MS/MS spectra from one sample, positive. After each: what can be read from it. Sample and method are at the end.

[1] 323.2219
79.0544/9 "C6H7+"
81.0700/14 "C6H9+"
83.0856/9 "C6H11+"
93.0699/14 "C7H9+"
95.0854/11 "C7H11+"
97.1012/14 "C7H13+"
99.0804/8 "C6H11O+"
107.0854/26 "C8H11+"
109.1011/20 "C8H13+"
119.0854/7 "C9H11+"
121.1011/7 "C9H13+"
125.0960/20 "C8H13O+"
133.1011/8 "C10H13+"
135.0803/15 "C9H11O+"
147.1168/6 "C11H15+"
151.1117/13 "C10H15O+"
153.0910/17 "C9H13O2+"
165.0909/62 "C10H13O2+"
171.1017/24 "C9H15O3+"
177.1273/11 "C12H17O+"
179.1065/17 "C11H15O2+"
193.1221/23 "C12H17O2+"
203.1273/11 "C10H19O4+"
245.1899/20 "C17H25O+ (C2H6O3 lost)"
263.2005/13 "C17H27O2+ (C2H4O2 lost)"
273.1848/7 "C18H25O2+ (CH6O2 lost)"
291.1953/100 "C18H27O3+ (CH4O lost)"
305.2472/11
Result: Likely formula C19H30O4 ([M+H]+, ion C19H31O4+). tR 10.8 min.

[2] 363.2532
81.0700/17 "C6H9+"
85.1011/8 "C6H13+"
89.0597/40
91.0542/9 "C7H7+"
93.0698/12 "C7H9+"
95.0492/9 "C6H7O+"
95.0854/16 "C7H11+"
97.0649/8 "C6H9O+"
105.0700/10 "C8H9+"
107.0856/17 "C8H11+"
109.0645/10 "C7H9O+"
109.1012/15 "C8H13+"
119.0854/13 "C9H11+"
121.1011/12 "C9H13+"
131.0853/16 "C10H11+"
133.1010/100 "C10H13+"
135.0800/8 "C9H11O+"
145.1011/11 "C11H13+"
147.0805/9 "C10H11O+"
147.1163/10 "C11H15+"
157.1010/8 "C12H13+"
159.1169/9 "C12H15+"
171.1166/8 "C13H15+"
173.0960/10 "C12H13O+"
173.1325/8 "C13H17+"
195.1226/15
331.2260/10 "C21H31O3+ (CH4O lost)"
345.2477/9
Result: The ion is C22H35O4+. tR 10.8 min.

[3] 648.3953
79.0543/9 "C6H7+"
81.0700/10 "C6H9+"
83.0856/24 "C6H11+"
89.0597/7 "C4H9O2+"
93.0698/11 "C7H9+"
95.0490/6 "C6H7O+"
95.0854/15 "C7H11+"
97.1012/30 "C7H13+"
107.0855/18 "C8H11+"
109.1011/8 "C8H13+"
111.0804/21 "C7H11O+"
119.0854/7 "C9H11+"
121.1012/9 "C9H13+"
125.0959/55 "C8H13O+"
133.0861/8 "C6H13O3+"
135.0805/15 "C9H11O+"
139.0750/11 "C8H11O2+"
143.1066/6 "C8H15O2+"
145.1010/6 "C11H13+"
153.0908/15 "C9H13O2+"
157.0858/11 "C8H13O3+"
189.1120/23 "C9H17O4+"
203.1275/40 "C10H19O4+"
215.1277/7 "C11H19O4+"
311.2579/7 "C19H35O3+"
429.2481/100 "C22H37O8+"
443.2633/56 "C23H39O8+"
599.3431/24 "C31H51O11+ (CH7NO lost)"
Result: Likely formula C32H54O12 ([M+NH4]+, ion C32H58NO12+). tR 10.8 min.

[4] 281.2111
81.0700/8 "C6H9+"
83.0492/10 "C5H7O+"
83.0856/77 "C6H11+"
95.0854/12 "C7H11+"
107.0854/6 "C8H11+"
109.0647/6 "C7H9O+"
109.1011/20 "C8H13+"
111.0804/36 "C7H11O+"
113.0960/5 "C7H13O+"
119.0855/5 "C9H11+"
121.1010/9 "C9H13+"
123.0800/5 "C8H11O+"
123.1167/15 "C9H15+"
129.0909/100 "C7H13O2+"
133.1011/6 "C10H13+"
135.1166/9 "C10H15+"
137.0957/5 "C9H13O+"
147.1165/6 "C11H15+"
151.1116/5 "C10H15O+"
153.1272/29 "C10H17O+"
161.1327/5 "C12H17+"
179.1429/5 "C12H19O+"
181.1224/5 "C11H17O2+"
205.1586/6 "C14H21O+ (C3H8O2 lost)"
221.1902/5 "C15H25O+ (C2H4O2 lost)"
249.1847/7 "C16H25O2+ (CH4O lost)"
263.2009/18 "C17H27O2+ (H2O lost)"
281.2120/92 "precursor"
Result: The ion is C17H29O3+. tR 10.9 min.

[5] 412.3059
81.0700/20 "C6H9+"
85.0648/26 "C5H9O+"
93.0699/16 "C7H9+"
95.0855/28 "C7H11+"
105.0700/12 "C8H9+"
107.0855/22 "C8H11+"
109.1012/30 "C8H13+"
119.0854/19 "C9H11+"
121.1011/23 "C9H13+"
123.1167/17 "C9H15+"
133.1012/23 "C10H13+"
135.1168/17 "C10H15+"
138.0912/14
147.1167/16 "C11H15+"
149.1324/13 "C11H17+"
161.1325/17 "C12H17+"
163.1480/12 "C12H19+"
175.1480/13 "C13H19+"
185.1534/15 "C11H21O2+"
187.1477/12 "C14H19+"
191.1790/12 "C14H23+"
201.1633/12 "C15H21+"
215.1797/12 "C16H23+"
217.1951/50 "C16H25+"
257.2263/38
275.2367/100 "C19H31O+"
328.1991/24
369.1251/14
Result: Likely formula C23H38O5 ([M+NH4]+, ion C23H42NO5+). tR 10.8 min.

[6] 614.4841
81.0701/16 "C6H9+"
85.1012/16 "C6H13+"
87.0442/9 "C4H7O2+"
89.0598/54 "C4H9O2+"
93.0700/12 "C7H9+"
95.0490/9 "C6H7O+"
95.0855/14 "C7H11+"
97.0647/10 "C6H9O+"
97.1012/9 "C7H13+"
101.0962/16 "C6H13O+"
105.0700/13 "C8H9+"
107.0855/11 "C8H11+"
109.0649/11 "C7H9O+"
109.1014/13 "C8H13+"
115.0754/11 "C6H11O2+"
115.1117/65 "C7H15O+"
117.0909/47 "C6H13O2+"
119.0854/11 "C9H11+"
121.1014/11 "C9H13+"
123.0805/9 "C8H11O+"
133.0858/38 "C6H13O3+"
133.1006/12 "C10H13+"
145.1010/11 "C11H13+"
149.0959/9 "C10H13O+"
173.1535/100 "C10H21O2+"
175.1329/10 "C9H19O3+"
231.1961/10 "C13H27O3+"
236.1495/13 "C10H22NO5+"
Result: Likely formula C31H64O10 ([M+NH4]+, ion C31H68NO10+). Likely class: Organooxygen compounds. tR 10.8 min.
Candidates for C31H64O10 [M+NH4]+, with the chance of each: 0.43 CCCCOCC(C)OCC(C)OCC(C)OCC(C)OCC(C)OCC(C)OCC(C)OCC(C)OCC(C)O; 0.14 CCCCOC(C)COC(C)COC(C)COC(C)COC(C)COC(C)COC(C)COC(C)COC(C)CO; 0.43 not listed

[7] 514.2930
81.0700/7 "C6H9+"
95.0855/12 "C7H11+"
131.0855/7 "C10H11+"
145.1011/11 "C11H13+"
159.0804/9 "C11H11O+"
173.0960/21 "C12H13O+"
176.1067/8 "C11H14NO+"
194.1174/11 "C11H16NO2+"
201.0909/10 "C13H13O2+"
205.1223/13 "C13H17O2+"
209.0726/10
212.0836/9
218.1176/43 "C13H16NO2+"
232.1333/7 "C14H18NO2+"
233.1172/17 "C14H17O3+"
236.0836/19
237.0676/100 "C12H14O3P+"
250.1437/16 "C14H20NO3+"
254.0942/72 "C12H17NO3P+"
268.1096/8 "C13H19NO3P+"
269.0938/19 "C13H18O4P+"
286.1203/23 "C13H21NO4P+"
432.2298/41 "C24H35NO4P+ (C2H10O3 lost)"
450.2406/15 "C24H37NO5P+ (C2H8O2 lost)"
464.2560/74 "C25H39NO5P+ (CH6O2 lost)"
482.2666/50 "C25H41NO6P+ (CH4O lost)"
496.2818/13 "C26H43NO6P+ (H2O lost)"
514.2911/17 "precursor"
Result: Formula only (level 4): C26H44NO7P, [M+H]+. tR 10.6 min.

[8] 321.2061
79.0544/11 "C6H7+"
81.0700/9 "C6H9+"
83.0856/6 "C6H11+"
93.0698/11 "C7H9+"
95.0491/6 "C6H7O+"
95.0854/4
97.1011/23 "C7H13+"
107.0854/30 "C8H11+"
109.1011/15 "C8H13+"
125.0960/46 "C8H13O+"
135.0802/20 "C9H11O+"
137.0959/9 "C9H13O+"
149.0960/5 "C10H13O+"
153.0908/16 "C9H13O2+"
157.1223/5 "C9H17O2+"
163.0752/100 "C10H11O2+"
171.1015/12 "C9H15O3+"
175.1117/9 "C12H15O+"
177.1272/4
191.1063/7 "C12H15O2+"
203.1275/47 "C10H19O4+"
233.1534/39 "C15H21O2+ (C4H8O2 lost)"
243.1746/4 "C17H23O+ (C2H6O3 lost)"
261.1849/8 "C17H25O2+ (C2H4O2 lost)"
289.1800/85 "C18H25O3+ (CH4O lost)"
289.2148/11
303.2318/5
321.2062/15 "precursor"
Result: Likely formula C19H28O4 ([M+H]+, ion C19H29O4+). tR 10.9 min.

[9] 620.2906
80.0496/7 "C5H6N+"
81.0701/5 "C6H9+"
82.0653/6 "C5H8N+"
93.0699/4 "C7H9+"
95.0855/5 "C7H11+"
97.0648/43 "C6H9O+"
104.1070/10 "C5H14NO+"
107.0853/5 "C8H11+"
109.1012/5 "C8H13+"
121.1010/4 "C9H13+"
133.1007/4 "C10H13+"
145.1010/4 "C11H13+"
149.0959/6 "C10H13O+"
167.1069/5 "C10H15O2+"
170.0962/5 "C12H12N+"
191.1064/5 "C12H15O2+"
206.0727/14 "C15H10O+•"
208.0888/5 "C15H12O+•"
209.1167/5 "C12H17O3+"
211.1116/4 "C15H15O+"
217.1228/5 "C14H17O2+"
242.0498/40 "C6H12NO9+"
320.1407/5 "C21H20O3+•"
327.1944/5 "C21H27O3+"
566.3055/4
588.4095/8
602.2794/44 "C28H44NO13+ (H2O lost)"
620.2886/100 "precursor"
Result: Precursor ion composition C28H46NO14+; no structure assigned. tR 10.8 min.

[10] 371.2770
81.0700/57 "C6H9+"
83.0856/18 "C6H11+"
93.0699/32 "C7H9+"
95.0492/16 "C6H7O+"
95.0855/56 "C7H11+"
105.0698/25 "C8H9+"
107.0854/42 "C8H11+"
109.0647/19 "C7H9O+"
109.1012/48 "C8H13+"
119.0854/25 "C9H11+"
121.0646/28 "C8H9O+"
121.1009/34 "C9H13+"
123.1167/22 "C9H15+"
131.0856/19 "C10H11+"
133.1009/34 "C10H13+"
135.0804/15 "C9H11O+"
135.1164/19 "C10H15+"
145.1011/25 "C11H13+"
147.1165/20 "C11H15+"
149.0961/18 "C10H13O+"
157.1010/17
159.1168/20 "C12H15+"
161.1320/16 "C12H17+"
165.0906/19
228.1308/15
336.2973/27
339.1954/17
371.2750/100 "precursor"
Result: Likely formula C19H40O5 ([M+Na]+, ion C19H40NaO5+). Likely class: Organooxygen compounds. Another ion of the same compound would help confirm this. tR 10.7 min.

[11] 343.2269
83.0128/5 "C4H3O2+"
107.0854/5 "C8H11+"
119.0854/7 "C9H11+"
121.0646/9 "C8H9O+"
121.1010/7 "C9H13+"
133.1010/8 "C10H13+"
145.1010/6 "C11H13+"
147.1166/14 "C11H15+"
155.0701/7 "C8H11O3+"
157.1011/5 "C12H13+"
159.1167/8 "C12H15+"
161.1323/9 "C12H17+"
171.1166/13 "C13H15+"
173.1323/6 "C13H17+"
181.0859/5 "C10H13O3+"
185.1322/13 "C14H17+"
187.1478/6 "C14H19+"
189.1271/4 "C13H17O+"
199.1478/19 "C15H19+"
200.1556/5 "C15H20+•"
201.1634/5 "C15H21+"
213.1634/5 "C16H21+"
227.1790/5 "C17H23+"
255.2104/7 "C19H27+ (C3H4O3 lost)"
259.1326/13 "C16H19O3+ (C6H12 lost)"
283.2054/13 "C20H27O+ (C2H4O2 lost)"
311.1998/6 "C21H27O2+ (CH4O lost)"
343.2265/100 "precursor"
Result: The ion is C22H31O3+. tR 10.8 min.

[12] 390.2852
81.0700/49 "C6H9+"
83.0492/20 "C5H7O+"
93.0698/24 "C7H9+"
95.0854/33 "C7H11+"
97.0647/28 "C6H9O+"
97.1011/18 "C7H13+"
101.0597/25 "C5H9O2+"
105.0697/16 "C8H9+"
107.0855/26 "C8H11+"
109.1011/25 "C8H13+"
111.0440/96 "C6H7O2+"
111.1167/17 "C8H15+"
115.0753/46 "C6H11O2+"
119.0853/17 "C9H11+"
121.1009/36 "C9H13+"
125.0962/18 "C8H13O+"
129.0544/61 "C6H9O3+"
133.1010/18 "C10H13+"
135.0803/13 "C9H11O+"
139.1115/100 "C9H15O+"
143.0702/64 "C7H11O3+"
147.0647/19 "C6H11O4+"
147.1164/17 "C11H15+"
161.0808/87 "C7H13O4+"
163.1479/20 "C12H19+"
171.1378/96 "C10H19O2+"
181.1583/18 "C12H21O+"
213.1847/18 "C13H25O2+"
Result: Likely formula C20H36O6 ([M+NH4]+, ion C20H40NO6+). Likely class: Fatty Acyls. tR 10.8 min.

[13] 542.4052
81.0701/15 "C6H9+"
93.0699/16 "C7H9+"
95.0855/14 "C7H11+"
105.0699/19 "C8H9+"
107.0854/34 "C8H11+"
109.1012/32 "C8H13+"
119.0855/15 "C9H11+"
125.0960/24 "C8H13O+"
127.1116/55 "C8H15O+"
133.1011/16 "C10H13+"
147.1166/16 "C11H15+"
149.0961/34 "C10H13O+"
155.1065/46 "C9H15O2+"
163.1116/19 "C11H15O+"
165.1274/29 "C11H17O+"
175.1481/29 "C13H19+"
183.1378/25 "C11H19O2+"
193.1585/76 "C13H21O+"
211.1691/100 "C13H23O2+"
221.1534/32 "C14H21O2+"
281.2117/20 "C17H29O3+"
301.2158/20
319.2267/18
337.2370/17 "C20H33O4+"
453.3362/20 "C30H45O3+ (H11NO4 lost)"
471.3466/56 "C30H47O4+ (H9NO3 lost)"
489.3573/77 "C30H49O5+ (2 H2O + NH3 lost)"
507.3680/79 "C30H51O6+ (H2O + NH3 lost)"
Result: Likely formula C30H52O7 ([M+NH4]+, ion C30H56NO7+). Likely class: Prenol lipids. tR 10.7 min.

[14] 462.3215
81.0699/21 "C6H9+"
93.0698/19 "C7H9+"
95.0855/25 "C7H11+"
105.0698/15 "C8H9+"
107.0854/20 "C8H11+"
109.1011/19 "C8H13+"
119.0853/18 "C9H11+"
143.0853/21 "C11H11+"
145.0647/43 "C10H9O+"
145.1009/16 "C11H13+"
147.0804/30 "C10H11O+"
167.0854/19 "C13H11+"
171.0801/19 "C12H11O+"
181.1007/17 "C14H13+"
185.0959/15 "C13H13O+"
195.1167/26 "C15H15+"
205.1013/50 "C16H13+"
219.1172/22 "C17H15+"
223.1117/58 "C16H15O+"
233.1324/14 "C18H17+"
241.1221/16 "C16H17O2+"
311.2364/16 "C22H31O+"
321.2213/52
339.2317/64
367.2634/17 "C25H35O2+ (C2H9NO3 lost)"
377.2471/60 "C26H33O2+ (CH11NO3 lost)"
395.2579/100 "C26H35O3+ (CH9NO2 lost)"
413.2693/34 "C26H37O4+ (CH7NO lost)"
Result: Likely formula C27H40O5 ([M+NH4]+, ion C27H44NO5+). tR 10.8 min.

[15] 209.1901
79.0543/3 "C6H7+"
81.0701/7 "C6H9+"
83.0493/3 "C5H7O+"
83.0858/3 "C6H11+"
85.0283/3
93.0699/8 "C7H9+"
95.0855/8 "C7H11+"
97.0648/10 "C6H9O+"
99.0802/3 "C6H11O+"
107.0855/9 "C8H11+"
109.1013/6 "C8H13+"
111.0804/18 "C7H11O+ (C7H14 lost)"
121.1010/9 "C9H13+ (C5H12O lost)"
125.0960/12 "C8H13O+ (C6H12 lost)"
133.1011/3
135.0803/2
135.1166/5 "C10H15+ (C4H10O lost)"
139.1116/12 "C9H15O+ (C5H10 lost)"
149.0959/3
149.1326/4 "C11H17+ (C3H8O lost)"
150.0660/3
153.0906/3
153.1274/6 "C10H17O+ (C4H8 lost)"
167.1429/3 "C11H19O+ (C3H6 lost)"
173.1323/3
191.1435/3
191.1793/3 "C14H23+ (H2O lost)"
209.1898/100 "precursor"
Result: Likely formula C14H24O ([M+H]+, ion C14H25O+). tR 10.7 min.

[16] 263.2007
151.0753/27 "C9H11O2+"
207.1379/70 "C13H19O2+ (C4H8 lost)"
263.2005/100 "precursor"
Result: The ion is C17H27O2+. tR 10.7 min.

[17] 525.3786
81.0700/30 "C6H9+"
93.0699/27 "C7H9+"
95.0855/28 "C7H11+"
105.0698/35 "C8H9+"
107.0855/63 "C8H11+"
109.1012/47 "C8H13+"
119.0854/27 "C9H11+"
121.1010/23 "C9H13+"
125.0960/42 "C8H13O+"
127.1116/76 "C8H15O+"
133.1010/35 "C10H13+"
147.1167/32 "C11H15+"
149.0961/60 "C10H13O+"
155.1067/57 "C9H15O2+"
163.1116/42 "C11H15O+"
165.1273/55 "C11H17O+"
175.1481/45 "C13H19+"
183.1378/36 "C11H19O2+"
193.1586/100 "C13H21O+"
211.1691/82 "C13H23O2+"
221.1534/49 "C14H21O2+"
301.2159/34
319.2265/36 "C20H31O3+"
337.2374/37 "C20H33O4+"
453.3358/40 "C30H45O3+ (H8O4 lost)"
471.3464/78 "C30H47O4+ (3 H2O lost)"
489.3569/63 "C30H49O5+ (2 H2O lost)"
507.3666/41 "C30H51O6+ (H2O lost)"
Result: Likely formula C30H52O7 ([M+H]+, ion C30H53O7+). Likely class: Prenol lipids. tR 10.7 min.

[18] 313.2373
81.0699/4
83.0493/4
83.0856/42 "C6H11+"
95.0854/4 "C7H11+"
109.1011/8 "C8H13+"
111.0803/23 "C7H11O+"
121.1011/4 "C9H13+"
123.1167/7 "C9H15+"
129.0909/100 "C7H13O2+"
135.1167/3
153.1273/16 "C10H17O+"
157.0859/8 "C8H13O3+"
193.1585/9 "C13H21O+"
263.2006/10 "C17H27O2+ (CH6O2 lost)"
281.2110/87 "C17H29O3+ (CH4O lost)"
Result: Likely formula C18H32O4 ([M+H]+, ion C18H33O4+). tR 10.8 min.

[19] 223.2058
79.0544/1
81.0700/5 "C6H9+"
83.0492/7 "C5H7O+"
83.0856/7 "C6H11+"
85.1012/2 "C6H13+"
93.0699/4 "C7H9+"
95.0855/6 "C7H11+"
97.0648/6 "C6H9O+"
97.1011/2 "C7H13+"
107.0855/3 "C8H11+"
109.1011/3 "C8H13+"
111.0804/12 "C7H11O+"
121.1011/4 "C9H13+"
123.1166/1 "C9H15+"
125.0960/3 "C8H13O+ (C7H14 lost)"
135.1168/2 "C10H15+ (C5H12O lost)"
139.1116/29 "C9H15O+ (C6H12 lost)"
139.1474/1
149.1324/2 "C11H17+ (C4H10O lost)"
151.1479/2 "C11H19+ (C4H8O lost)"
153.1272/17 "C10H17O+ (C5H10 lost)"
163.1116/4
163.1480/1 "C12H19+ (C3H8O lost)"
167.0701/2
167.1429/4 "C11H19O+ (C4H8 lost)"
181.1584/2 "C12H21O+ (C3H6 lost)"
205.1949/3 "C15H25+ (H2O lost)"
223.2056/100 "precursor"
Result: Likely formula C15H26O ([M+H]+, ion C15H27O+). tR 10.8 min.

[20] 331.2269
79.0544/7 "C6H7+"
81.0699/10 "C6H9+"
97.0647/15 "C6H9O+"
105.0698/11 "C8H9+"
109.0647/7 "C7H9O+"
117.0697/11 "C9H9+"
131.0854/8 "C10H11+"
133.0646/13 "C9H9O+"
145.0646/20 "C10H9O+"
147.0802/12 "C10H11O+"
155.0853/8 "C12H11+"
159.0803/51 "C11H11O+"
169.1010/10 "C13H13+"
183.1166/10 "C14H15+"
191.1427/13 "C13H19O+"
193.1009/7
197.0958/7
203.1428/21 "C14H19O+"
207.1166/7
211.1115/13
215.1429/94 "C15H19O+"
253.1949/9 "C19H25+ (C2H6O3 lost)"
263.1791/9 "C20H23+ (CH8O3 lost)"
271.1692/12 "C18H23O2+ (C3H8O lost)"
271.2052/7 "C19H27O+ (C2H4O2 lost)"
281.1897/38 "C20H25O+ (CH6O2 lost)"
299.2002/100 "C20H27O2+ (CH4O lost)"
331.2268/19 "precursor"
Result: The ion is C21H31O3+. tR 10.8 min.

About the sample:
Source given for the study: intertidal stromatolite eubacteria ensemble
Acquired on: Q Exactive
Study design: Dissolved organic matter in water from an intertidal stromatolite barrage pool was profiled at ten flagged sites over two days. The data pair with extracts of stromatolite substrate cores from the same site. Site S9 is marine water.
Sample metadata: site: S9; method: C18 reverse phase, positive ESI, Q Exactive; setting: marine water; material: pool water (dissolved organic matter)
Project: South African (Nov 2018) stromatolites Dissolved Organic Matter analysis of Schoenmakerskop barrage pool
